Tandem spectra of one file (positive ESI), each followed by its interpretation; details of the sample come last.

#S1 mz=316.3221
41.038 <14.2> (C3H5+); 42.034 <14.3> (C2H4N+); 43.054 <100.0> (C3H7+); 44.049 <21.9> (C2H6N+); 45.033 <7.2> (C2H5O+)
57.070 <76.8> (C4H9+); 70.065 <65.0> (C4H8N+); 71.086 <11.6> (C5H11+); 88.076 <41.6> (C4H10NO+); 102.091 <5.7> (C5H12NO+)
106.086 <13.0> (C4H12NO2+)
Annotation: Likely formula C19H41NO2 ([M+H]+, ion C19H42NO2+). Likely class: Organonitrogen compounds. Eluted at 1.8 min.
Chance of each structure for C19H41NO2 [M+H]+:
- 2-[2-hydroxyethyl(pentadecyl)amino]ethanol, CCCCCCCCCCCCCCCN(CCO)CCO 0.44
- 2-[2-hydroxyethyl(13-methyltetradecyl)amino]ethanol, CC(C)CCCCCCCCCCCCN(CCO)CCO 0.04
- something else 0.52

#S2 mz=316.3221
41.038 <30.6> (C3H5+); 42.033 <24.3> (C2H4N+); 43.054 <100.0> (C3H7+); 44.049 <40.7> (C2H6N+); 45.033 <12.5> (C2H5O+)
57.069 <82.8> (C4H9+); 58.065 <4.3> (C3H8N+); 62.060 <4.6> (C2H8NO+); 70.065 <86.9> (C4H8N+); 71.085 <13.5> (C5H11+)
85.101 <4.2> (C6H13+); 88.075 <66.1> (C4H10NO+); 102.091 <7.4> (C5H12NO+); 106.086 <16.9> (C4H12NO2+)
Annotation: Likely formula C19H41NO2 ([M+H]+, ion C19H42NO2+). Likely class: Organonitrogen compounds. Eluted at 1.8 min.
Chance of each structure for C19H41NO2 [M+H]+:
- 2-[2-hydroxyethyl(pentadecyl)amino]ethanol, CCCCCCCCCCCCCCCN(CCO)CCO 0.44
- 2-[2-hydroxyethyl(13-methyltetradecyl)amino]ethanol, CC(C)CCCCCCCCCCCCN(CCO)CCO 0.04
- something else 0.52

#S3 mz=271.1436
44.049 <7.9> (C2H6N+); 57.069 <9.4> (C4H9+); 108.079 <6.6> (C7H10N+); 134.057 <7.7>; 162.089 <7.8>
197.067 <7.6>; 213.065 <7.8> (C12H9N2O2+ (loss of C4H10)); 213.103 <18.6>; 226.121 <8.2> (C15H16NO+ (loss of CH3NO)); 227.081 <8.8> (C13H11N2O2+ (loss of C3H8))
227.116 <10.0> (C14H15N2O+ (loss of C2H4O)); 228.089 <15.1> (C13H12N2O2+•); 228.122 <8.7>; 241.097 <100.0> (C14H13N2O2+ (loss of C2H6)); 242.102 <12.7>
255.073 <7.6>; 256.118 <29.6> (C15H16N2O2+•); 271.145 <21.7> (C16H19N2O2+ precursor)
Annotation: Composition C16H19N2O2+; not identified further. Eluted at 1.9 min.

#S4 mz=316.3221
41.038 <29.8> (C3H5+); 42.033 <22.2> (C2H4N+); 43.054 <100.0> (C3H7+); 44.049 <23.0> (C2H6N+); 57.070 <78.2> (C4H9+)
70.065 <75.4> (C4H8N+); 71.085 <10.7> (C5H11+); 88.075 <57.6> (C4H10NO+); 102.091 <7.9> (C5H12NO+); 106.086 <15.4> (C4H12NO2+)
Annotation: Likely formula C19H41NO2 ([M+H]+, ion C19H42NO2+). Likely class: Organonitrogen compounds. Eluted at 1.9 min.
Chance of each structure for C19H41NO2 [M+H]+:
- 2-[2-hydroxyethyl(pentadecyl)amino]ethanol, CCCCCCCCCCCCCCCN(CCO)CCO 0.44
- 2-[2-hydroxyethyl(13-methyltetradecyl)amino]ethanol, CC(C)CCCCCCCCCCCCN(CCO)CCO 0.04
- something else 0.52

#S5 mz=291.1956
43.017 <9.7> (C2H3O+); 43.053 <8.6>; 79.054 <10.9> (C6H7+); 93.069 <11.3> (C7H9+); 95.049 <10.2> (C6H7O+)
95.084 <20.6> (C7H11+); 107.085 <12.9> (C8H11+); 111.080 <22.4> (C7H11O+); 119.085 <8.1> (C9H11+); 123.080 <26.9> (C8H11O+)
149.093 <9.5>; 151.075 <100.0> (C9H11O2+); 152.077 <10.6>; 171.116 <7.5> (C13H15+); 189.127 <24.7> (C13H17O+)
191.143 <15.7> (C13H19O+); 207.138 <55.4> (C13H19O2+ (loss of C5H8O)); 233.153 <49.3> (C15H21O2+ (loss of C3H6O))
Annotation: Composition C18H27O3+; not identified further. Eluted at 1.9 min.

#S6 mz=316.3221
43.054 <1.8>; 57.069 <4.8> (C4H9+); 70.064 <3.3> (C4H8N+); 71.085 <3.6> (C5H11+); 85.101 <1.5> (C6H13+)
88.075 <12.3> (C4H10NO+); 88.108 <0.8>; 102.091 <1.5> (C5H12NO+); 106.086 <16.4> (C4H12NO2+); 229.131 <0.7>
256.262 <1.3> (C16H34NO+ (loss of C3H8O)); 257.126 <1.2>; 272.294 <0.8> (C17H38NO+ (loss of C2H4O)); 298.309 <5.5> (C19H40NO+ (loss of H2O)); 316.321 <100.0> (C19H42NO2+ precursor)
Annotation: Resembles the [M+H]+ spectrum of Lauryldiethanolamine (CCCCCCCCCCCCN(CCO)CCO, m/z 274.2741); the precursor differs by +C3H6. Formula C19H41NO2, [M+H]+. Probably C3H6 more (longer chain); the site is not known. The scaffold is a hypothesis. Eluted at 1.9 min.

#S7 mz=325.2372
41.038 <12.9> (C3H5+); 43.054 <11.8> (C3H7+); 55.054 <31.7> (C4H7+); 57.033 <13.7> (C3H5O+); 67.054 <100.0> (C5H7+)
69.069 <18.6> (C5H9+); 77.039 <16.5> (C6H5+); 79.054 <75.8> (C6H7+); 81.070 <66.2> (C6H9+); 91.054 <38.5> (C7H7+)
93.070 <58.1> (C7H9+); 95.085 <28.7> (C7H11+); 105.070 <24.0> (C8H9+); 107.085 <34.4> (C8H11+); 119.085 <12.8> (C9H11+)
121.101 <11.1> (C9H13+); 131.085 <16.4> (C10H11+); 145.101 <10.4> (C11H13+)
Annotation: Composition C19H33O4+; not identified further. Eluted at 2.0 min.

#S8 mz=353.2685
67.054 <37.3> (C5H7+); 79.054 <15.6> (C6H7+); 81.070 <80.3> (C6H9+); 93.069 <28.8> (C7H9+); 95.085 <58.8> (C7H11+)
107.085 <31.7> (C8H11+); 109.101 <29.0> (C8H13+); 121.101 <49.7> (C9H13+); 133.101 <15.8> (C10H13+); 135.116 <44.1> (C10H15+)
145.101 <15.0> (C11H13+); 147.116 <14.3> (C11H15+); 149.132 <38.3> (C11H17+); 161.096 <24.4> (C11H13O+); 161.132 <20.6> (C12H17+)
173.132 <28.9> (C13H17+); 175.149 <18.2>; 261.221 <100.0> (C18H29O+ (loss of C3H8O3))
Annotation: Likely formula C21H36O4 ([M+H]+, ion C21H37O4+). Eluted at 2.1 min.

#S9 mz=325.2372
95.085 <14.9> (C7H11+); 109.101 <18.5> (C8H13+); 121.101 <42.6> (C9H13+); 123.118 <11.5>; 131.086 <8.6> (C10H11+)
133.101 <8.5> (C10H13+); 135.116 <37.4> (C10H15+); 145.100 <12.2> (C11H13+); 149.096 <9.3> (C10H13O+); 149.133 <26.0> (C11H17+)
161.133 <12.3> (C12H17+); 173.133 <11.9> (C13H17+); 209.080 <11.9>; 215.179 <70.8> (C16H23+); 216.183 <9.4>
233.189 <100.0> (C16H25O+ (loss of C3H8O3)); 307.227 <19.3> (C19H31O3+ (loss of H2O)); 325.236 <50.8> (C19H33O4+ precursor)
Annotation: Composition C19H33O4+; not identified further. Eluted at 2.1 min.

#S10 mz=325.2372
67.054 <80.3> (C5H7+); 81.069 <55.4> (C6H9+); 83.085 <23.6> (C6H11+); 93.069 <61.0> (C7H9+); 105.069 <25.3> (C8H9+)
107.085 <63.8> (C8H11+); 109.101 <37.4> (C8H13+); 121.101 <72.8> (C9H13+); 123.116 <24.4> (C9H15+); 131.086 <33.2> (C10H11+)
133.102 <29.1> (C10H13+); 135.117 <100.0> (C10H15+); 147.117 <21.9> (C11H15+); 149.133 <38.3> (C11H17+); 159.116 <57.1> (C12H15+)
173.132 <24.4> (C13H17+); 215.179 <77.5> (C16H23+); 233.189 <51.6> (C16H25O+ (loss of C3H8O3))
Annotation: Composition C19H33O4+; not identified further. Eluted at 2.1 min.

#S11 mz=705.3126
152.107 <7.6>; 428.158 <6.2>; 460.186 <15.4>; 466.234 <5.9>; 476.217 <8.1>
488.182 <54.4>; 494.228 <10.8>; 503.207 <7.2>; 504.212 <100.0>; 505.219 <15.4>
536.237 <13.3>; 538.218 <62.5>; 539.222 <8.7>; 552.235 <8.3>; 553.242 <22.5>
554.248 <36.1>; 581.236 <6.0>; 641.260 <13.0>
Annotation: Unknown. Eluted at 2.2 min.

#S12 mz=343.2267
57.069 <11.9> (C4H9+); 71.049 <11.0> (C4H7O+); 95.049 <25.3> (C6H7O+); 107.085 <13.2> (C8H11+); 109.100 <11.0> (C8H13+)
121.101 <10.1> (C9H13+); 123.080 <13.4> (C8H11O+); 135.080 <15.4> (C9H11O+); 145.101 <43.5> (C11H13+); 151.075 <13.4> (C9H11O2+)
157.099 <14.7>; 163.111 <44.7> (C11H15O+); 175.112 <13.9> (C12H15O+); 197.132 <9.9> (C15H17+); 201.126 <10.2> (C14H17O+)
221.152 <55.2> (C14H21O2+); 325.215 <21.5> (C22H29O2+ (loss of H2O)); 343.226 <100.0> (C22H31O3+ precursor)
Annotation: Composition C22H31O3+; not identified further. Likely class: Steroids and steroid derivatives. Eluted at 2.4 min.

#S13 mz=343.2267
43.017 <54.6> (C2H3O+); 43.054 <18.1> (C3H7+); 69.069 <17.7> (C5H9+); 71.048 <23.9> (C4H7O+); 81.069 <20.2> (C6H9+)
93.070 <56.1> (C7H9+); 105.069 <39.7> (C8H9+); 107.085 <20.2> (C8H11+); 109.065 <17.1> (C7H9O+); 121.102 <19.5> (C9H13+)
123.079 <39.3> (C8H11O+); 131.085 <20.6> (C10H11+); 133.102 <21.6> (C10H13+); 145.101 <100.0> (C11H13+); 157.099 <21.7>
163.112 <48.3> (C11H15O+); 189.127 <22.8> (C13H17O+); 215.138 <16.9>
Annotation: Composition C22H31O3+; not identified further. Eluted at 2.4 min.
Chance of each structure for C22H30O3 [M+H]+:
- 6alpha-Methylpregn-4-ene-3,11,20-trione, CC(=O)C1CCC2C3CC(C)C4=CC(=O)CCC4(C)C3C(=O)CC12C 0.17
- CC(=O)C1CCC2C3CC(C)C4=CC(=O)CCC4(C)C34OC4CC12C 0.09
- C=C1CC2C(CCC3(C)C2CCC3(O)C(C)=O)C2(C)CCC(=O)C=C12 0.07
- 2alpha-Methylpregn-4-ene-3,11,20-trione, CC(=O)C1CCC2C3CCC4=CC(=O)C(C)CC4(C)C3C(=O)CC12C 0.06
- COC1=CC2=CCC3C(C(=O)CC4(C)C(C(C)=O)CCC34)C2(C)CC1 0.06
- something else 0.55

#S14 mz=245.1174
43.017 <9.4> (C2H3O+); 103.052 <4.7>; 105.068 <6.5>; 107.085 <8.3> (C8H11+); 131.084 <8.8>
133.100 <21.2> (C10H13+); 142.078 <10.6> (C11H10+•); 155.085 <10.9> (C12H11+ (loss of C3H6O3)); 156.092 <30.4> (C12H12+•); 157.100 <100.0> (C12H13+ (loss of C3H4O3))
157.137 <4.8>; 171.116 <53.2> (C13H15+ (loss of C2H2O3)); 175.112 <18.2> (C12H15O+ (loss of C3H2O2)); 181.101 <18.3> (C14H13+ (loss of CH2O2 + H2O)); 189.126 <12.5> (C13H17O+ (loss of C2O2))
199.112 <13.6> (C14H15O+ (loss of CH2O2)); 227.107 <28.3> (C15H15O2+ (loss of H2O)); 245.116 <32.3> (C15H17O3+ precursor)
Annotation: Composition C15H17O3+; not identified further. Eluted at 2.5 min.

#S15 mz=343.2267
81.069 <9.1> (C6H9+); 93.069 <8.0> (C7H9+); 95.048 <6.7> (C6H7O+); 107.085 <6.3> (C8H11+); 131.084 <4.9>
135.115 <9.8> (C10H15+); 145.100 <12.2> (C11H13+); 151.075 <7.0> (C9H11O2+); 151.111 <4.9> (C10H15O+); 163.110 <18.9> (C11H15O+)
165.091 <6.5> (C10H13O2+); 185.130 <6.4>; 191.144 <9.9> (C13H19O+); 199.111 <5.2> (C14H15O+); 199.146 <7.8>
221.151 <14.7> (C14H21O2+); 325.214 <8.0> (C22H29O2+ (loss of H2O)); 343.226 <100.0> (C22H31O3+ precursor)
Annotation: The ion is best explained as C22H31O3+. Eluted at 2.5 min.

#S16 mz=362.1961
127.052 <12.6>; 170.108 <13.1> (C13H14+•); 171.115 <15.5> (C13H15+); 195.115 <8.0> (C15H15+); 197.131 <25.5> (C15H17+)
199.976 <9.7>; 239.143 <39.4> (C17H19O+); 271.131 <9.3> (C17H19O3+ (loss of C3H9NO2)); 271.167 <15.6> (C18H23O2+ (loss of C2H5NO3)); 273.185 <26.2> (C18H25O2+ (loss of C2H3NO3))
285.146 <45.8> (C18H21O3+ (loss of C2H7NO2)); 299.166 <17.4>; 309.147 <12.5> (C20H21O3+ (loss of 2 H2O + NH3)); 313.144 <100.0> (C19H21O4+ (loss of CH7NO)); 317.170 <11.9>
319.094 <16.0>; 345.168 <39.1> (C20H25O5+ (loss of NH3)); 362.195 <42.4> (C20H28NO5+ precursor)
Annotation: Likely formula C20H24O5 ([M+NH4]+, ion C20H28NO5+). Eluted at 2.5 min.
Chance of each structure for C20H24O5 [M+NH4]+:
- C=C1CC23CC1CCC2C12CC4OC4C(C)(C(=O)O1)C2C3C(=O)OC 0.05
- C=C1CC23CC1CCC2C12OC1C1CC(C)(C(=O)O1)C2C3C(=O)OC 0.04
- C=C1C2CC34C(C(=O)OC)C5C6(C)CCCC5(OC6=O)C3(CC2O)C14 0.03
- something else 0.88

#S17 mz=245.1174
43.017 <31.6>; 85.027 <12.6>; 105.069 <13.4> (C8H9+); 129.070 <13.1> (C10H9+); 131.085 <18.5> (C10H11+)
133.101 <40.3> (C10H13+); 141.069 <30.3> (C11H9+); 142.077 <81.6> (C11H10+•); 143.085 <8.2> (C11H11+); 145.101 <14.0> (C11H13+)
155.085 <17.7> (C12H11+ (loss of C3H6O3)); 156.093 <60.5> (C12H12+•); 157.101 <100.0> (C12H13+ (loss of C3H4O3)); 166.077 <11.2> (C13H10+•); 171.116 <26.1> (C13H15+ (loss of C2H2O3))
181.101 <44.6> (C14H13+ (loss of CH2O2 + H2O)); 199.111 <9.7> (C14H15O+ (loss of CH2O2)); 227.107 <7.8>
Annotation: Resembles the [M+H]+ spectrum of Pterosin A (Cc1cc2c(c(C)c1CCO)C(=O)C(C)(CO)C2, m/z 249.1485); the precursor differs by -H4. Formula C15H16O3, [M+H]+. The link is tentative. Eluted at 2.7 min.

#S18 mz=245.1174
43.017 <9.6>; 85.027 <4.7>; 131.085 <6.6> (C10H11+); 133.101 <29.8>; 142.078 <12.3> (C11H10+•)
145.101 <12.8> (C11H13+); 156.093 <43.6> (C12H12+•); 157.101 <100.0> (C12H13+ (loss of C3H4O3)); 171.116 <50.1> (C13H15+ (loss of C2H2O3)); 173.132 <8.8>
175.112 <9.4> (C12H15O+ (loss of C3H2O2)); 181.101 <25.4> (C14H13+ (loss of CH2O2 + H2O)); 189.127 <8.7> (C13H17O+ (loss of C2O2)); 199.111 <12.9> (C14H15O+ (loss of CH2O2)); 217.122 <11.0> (C14H17O2+ (loss of CO))
227.106 <40.7> (C15H15O2+ (loss of H2O)); 245.117 <47.1> (C15H17O3+ precursor)
Annotation: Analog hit: 3-hydroxy-3,5a,9-trimethyl-3a,4,5,9b-tetrahydrobenzo[g][1]benzofuran-2,8-dione | CC1=C2C3OC(=O)C(C)(O)C3CCC2(C)C=CC1=O | [M+H]+ | delta -18.0106 | -H2O. That gives C15H17O3+. Treat the relationship as a lead only. Eluted at 2.7 min.

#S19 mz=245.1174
43.017 <48.3> (C2H3O+); 85.028 <21.5> (C4H5O2+); 105.069 <22.3> (C8H9+); 107.086 <10.7> (C8H11+); 129.069 <18.9> (C10H9+)
131.084 <12.5> (C10H11+); 133.101 <45.0> (C10H13+); 141.070 <40.2> (C11H9+); 142.078 <96.4> (C11H10+•); 145.100 <20.6> (C11H13+)
155.085 <15.2> (C12H11+ (loss of C3H6O3)); 156.093 <80.4> (C12H12+•); 157.101 <100.0> (C12H13+ (loss of C3H4O3)); 166.077 <16.9> (C13H10+•); 171.116 <31.0> (C13H15+ (loss of C2H2O3))
181.101 <39.2> (C14H13+ (loss of CH2O2 + H2O)); 199.112 <13.0> (C14H15O+ (loss of CH2O2)); 227.106 <14.6> (C15H15O2+ (loss of H2O))
Annotation: Composition C15H17O3+; not identified further. Eluted at 2.7 min.

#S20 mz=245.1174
43.018 <30.2>; 85.028 <9.5>; 105.070 <14.8> (C8H9+); 129.069 <10.9> (C10H9+); 133.101 <29.4> (C10H13+)
141.070 <36.5> (C11H9+); 142.077 <100.0> (C11H10+•); 143.085 <10.5> (C11H11+); 145.101 <16.0> (C11H13+); 155.085 <16.6> (C12H11+ (loss of C3H6O3))
156.093 <98.9> (C12H12+•); 157.101 <82.7> (C12H13+ (loss of C3H4O3)); 165.069 <10.6> (C13H9+ (loss of C2H8O3)); 166.077 <22.8> (C13H10+•); 171.116 <21.0> (C13H15+ (loss of C2H2O3))
181.101 <52.9> (C14H13+ (loss of CH2O2 + H2O)); 212.083 <10.2>; 227.106 <13.6>
Annotation: Level 3: related to the [M+H]+ ion of Pterosin A, Cc1cc2c(c(C)c1CCO)C(=O)C(C)(CO)C2, with -H4 (-4.0313 Da). Formula C15H16O3, [M+H]+. The link is tentative. Eluted at 2.8 min.

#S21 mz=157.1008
129.069 <11.4> (C10H9+ (loss of C2H4)); 141.070 <12.0> (C11H9+ (loss of CH4)); 142.078 <100.0> (C11H10+•); 157.101 <85.4> (C12H13+ precursor)
Annotation: Composition C12H13+; not identified further. Eluted at 2.8 min.

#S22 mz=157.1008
115.054 <11.2> (C9H7+ (loss of C3H6)); 141.070 <39.5> (C11H9+ (loss of CH4)); 142.078 <100.0> (C11H10+•); 157.101 <4.2> (C12H13+ precursor)
Annotation: Composition C12H13+; not identified further. Eluted at 2.8 min.

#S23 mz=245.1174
43.017 <11.0> (C2H3O+); 85.027 <5.7> (C4H5O2+); 131.085 <6.5> (C10H11+); 133.101 <31.2> (C10H13+); 141.069 <4.8> (C11H9+)
142.077 <11.8> (C11H10+•); 145.100 <12.8> (C11H13+); 156.093 <41.6> (C12H12+•); 157.101 <100.0> (C12H13+ (loss of C3H4O3)); 171.116 <46.6> (C13H15+ (loss of C2H2O3))
173.132 <6.1> (C13H17+ (loss of C2O3)); 175.111 <8.3> (C12H15O+ (loss of C3H2O2)); 181.101 <28.1> (C14H13+ (loss of CH2O2 + H2O)); 189.127 <10.3> (C13H17O+ (loss of C2O2)); 199.112 <15.4> (C14H15O+ (loss of CH2O2))
217.122 <12.4> (C14H17O2+ (loss of CO)); 227.106 <38.1> (C15H15O2+ (loss of H2O)); 245.117 <44.4> (C15H17O3+ precursor)
Annotation: Composition C15H17O3+; not identified further. Eluted at 2.8 min.

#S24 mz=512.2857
43.018 <8.3> (C2H3O+); 156.093 <5.7>; 157.101 <21.7> (C12H13+); 171.116 <17.5> (C13H15+); 217.122 <7.0> (C14H17O2+)
227.107 <9.8> (C15H15O2+); 245.117 <100.0> (C15H17O3+); 246.119 <6.8>
Annotation: Likely formula C26H38O9 ([M+NH4]+, ion C26H42NO9+). Likely class: Prenol lipids. Eluted at 2.8 min.

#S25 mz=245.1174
43.017 <36.8> (C2H3O+); 85.028 <21.6> (C4H5O2+); 105.069 <22.1> (C8H9+); 129.070 <8.8> (C10H9+); 131.085 <14.7> (C10H11+)
133.100 <37.8> (C10H13+); 141.069 <20.4> (C11H9+); 142.078 <100.0> (C11H10+•); 143.083 <10.4>; 145.100 <21.4> (C11H13+)
147.116 <9.5> (C11H15+ (loss of C4H2O3)); 155.084 <14.3>; 156.092 <51.9> (C12H12+•); 157.100 <98.3> (C12H13+ (loss of C3H4O3)); 166.076 <7.9>
171.115 <32.8> (C13H15+ (loss of C2H2O3)); 175.111 <19.0> (C12H15O+ (loss of C3H2O2)); 181.100 <19.8> (C14H13+ (loss of CH2O2 + H2O))
Annotation: Composition C15H17O3+; not identified further. Eluted at 2.9 min.

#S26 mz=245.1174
43.017 <30.7>; 105.070 <19.5> (C8H9+); 129.070 <15.9> (C10H9+); 133.101 <37.8> (C10H13+); 141.068 <22.9>
142.078 <100.0> (C11H10+•); 143.085 <10.1> (C11H11+); 145.101 <7.8> (C11H13+); 147.116 <16.3> (C11H15+ (loss of C4H2O3)); 155.085 <12.6> (C12H11+ (loss of C3H6O3))
156.093 <59.4> (C12H12+•); 157.101 <63.2> (C12H13+ (loss of C3H4O3)); 165.071 <8.9> (C13H9+ (loss of C2H8O3)); 171.116 <34.8> (C13H15+ (loss of C2H2O3)); 175.111 <10.1> (C12H15O+ (loss of C3H2O2))
181.100 <20.1> (C14H13+ (loss of CH2O2 + H2O)); 199.112 <10.9> (C14H15O+ (loss of CH2O2)); 227.105 <8.9> (C15H15O2+ (loss of H2O))
Annotation: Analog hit: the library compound | CC1=C2CC3OC3(C)CCC3OC3(C)CC2(O)OC1=O | [M+H-H2O]+ | delta -18.0106 | -H2O. That gives C15H17O3+. The formula is firmer than the structure. Co-elutes with S24, which gives this ion as a fragment: possibly formed in the source. Eluted at 2.9 min.

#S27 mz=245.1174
85.029 <5.8> (C4H5O2+); 105.069 <9.2> (C8H9+); 133.101 <33.5> (C10H13+); 141.068 <7.0>; 142.078 <7.3>
145.101 <14.1> (C11H13+); 147.116 <7.5> (C11H15+ (loss of C4H2O3)); 156.093 <19.7> (C12H12+•); 157.100 <100.0> (C12H13+ (loss of C3H4O3)); 171.116 <41.0> (C13H15+ (loss of C2H2O3))
175.112 <5.7> (C12H15O+ (loss of C3H2O2)); 181.100 <4.9> (C14H13+ (loss of CH2O2 + H2O)); 189.127 <9.5> (C13H17O+ (loss of C2O2)); 199.111 <23.1> (C14H15O+ (loss of CH2O2)); 217.121 <13.4> (C14H17O2+ (loss of CO))
227.106 <26.0> (C15H15O2+ (loss of H2O)); 245.117 <39.6> (C15H17O3+ precursor)
Annotation: Composition C15H17O3+; not identified further. Eluted at 2.9 min.

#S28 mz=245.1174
43.017 <23.3> (C2H3O+); 85.027 <17.7>; 91.054 <9.6> (C7H7+); 105.070 <18.7> (C8H9+); 129.070 <13.7> (C10H9+)
131.085 <10.9> (C10H11+); 133.100 <40.4> (C10H13+); 141.070 <21.0> (C11H9+); 142.077 <100.0> (C11H10+•); 143.084 <21.2> (C11H11+)
145.100 <29.3> (C11H13+); 147.079 <15.3> (C10H11O+ (loss of C5H6O2)); 156.093 <73.5> (C12H12+•); 157.101 <70.9> (C12H13+ (loss of C3H4O3)); 166.077 <20.0> (C13H10+•)
171.117 <42.3> (C13H15+ (loss of C2H2O3)); 181.101 <19.3> (C14H13+ (loss of CH2O2 + H2O)); 227.108 <7.8> (C15H15O2+ (loss of H2O))
Annotation: Composition C15H17O3+; not identified further. Eluted at 2.9 min.

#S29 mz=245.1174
43.018 <37.9> (C2H3O+); 85.029 <9.1> (C4H5O2+); 105.069 <29.8> (C8H9+); 129.069 <12.1> (C10H9+); 133.101 <67.7> (C10H13+)
141.069 <11.5> (C11H9+); 142.077 <100.0> (C11H10+•); 143.084 <11.5>; 145.100 <14.2> (C11H13+); 155.085 <12.8> (C12H11+ (loss of C3H6O3))
156.093 <78.9> (C12H12+•); 157.101 <66.7> (C12H13+ (loss of C3H4O3)); 166.077 <19.8> (C13H10+•); 171.115 <30.3> (C13H15+ (loss of C2H2O3)); 175.111 <19.8> (C12H15O+ (loss of C3H2O2))
181.102 <28.2> (C14H13+ (loss of CH2O2 + H2O)); 184.089 <8.8>; 199.111 <17.7> (C14H15O+ (loss of CH2O2))
Annotation: Composition C15H17O3+; not identified further. Eluted at 3.0 min.

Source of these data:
Species: Thapsia garganica
Preparation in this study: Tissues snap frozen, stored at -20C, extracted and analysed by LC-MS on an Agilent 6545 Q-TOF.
Title: Thapsia Chemical Defense
